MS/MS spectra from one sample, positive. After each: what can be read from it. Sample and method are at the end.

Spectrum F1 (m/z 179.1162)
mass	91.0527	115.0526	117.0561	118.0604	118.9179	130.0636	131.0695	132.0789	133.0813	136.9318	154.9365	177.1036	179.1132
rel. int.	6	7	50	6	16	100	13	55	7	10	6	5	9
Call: Ion formula C10H15N2O+; adduct and structure open. Confidence 1.00. Retention time: 19 s.
Assigned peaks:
91.0527 C7H7+ loss of C3H8N2O
115.0526 C9H7+ loss of CH8N2O
130.0636 C9H8N+ loss of CH7NO
132.0789 C9H10N+ loss of CH5NO

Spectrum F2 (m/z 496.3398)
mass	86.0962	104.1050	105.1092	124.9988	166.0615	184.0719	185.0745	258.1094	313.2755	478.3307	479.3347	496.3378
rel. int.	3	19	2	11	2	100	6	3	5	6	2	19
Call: [M+H]+ of LPC 16:0, C24H50NO7P (rule-based lipid annotation). Retention time: 388 s.
Assigned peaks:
124.9988 C2H6O4P+
184.0719 C5H15NO4P+
478.3307 C24H49NO6P+ loss of H2O
496.3378 C24H51NO7P+ (precursor)

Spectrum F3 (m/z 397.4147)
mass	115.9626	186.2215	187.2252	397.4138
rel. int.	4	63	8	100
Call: Ion formula C25H53N2O+; adduct and structure open. Class: Organic carbonic acids and derivatives. Confidence 0.95. Retention time: 585 s.
Assigned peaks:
186.2215 C12H28N+
397.4138 C25H53N2O+ (precursor)
Chance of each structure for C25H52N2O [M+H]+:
1,3-didodecylurea, CCCCCCCCCCCCNC(=O)NCCCCCCCCCCCC: 0.12
something else: 0.88

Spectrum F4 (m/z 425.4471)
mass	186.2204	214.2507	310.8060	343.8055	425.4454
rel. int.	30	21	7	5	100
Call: Ion formula C27H57N2O+; adduct and structure open. Confidence 0.98. Retention time: 618 s.
Assigned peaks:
186.2204 C12H28N+
214.2507 C14H32N+
425.4454 C27H57N2O+ (precursor)
Chance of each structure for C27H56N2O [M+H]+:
1-dodecyl-3-tetradecylurea, CCCCCCCCCCCCCCNC(=O)NCCCCCCCCCCCC: 0.11
something else: 0.89

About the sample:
Organism or sample type: Mus musculus
Mass spectrometer: maXis
Study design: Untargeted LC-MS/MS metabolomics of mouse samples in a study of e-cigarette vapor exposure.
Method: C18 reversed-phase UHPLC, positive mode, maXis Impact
Extract: methanol
Project: SEED - - E-cig
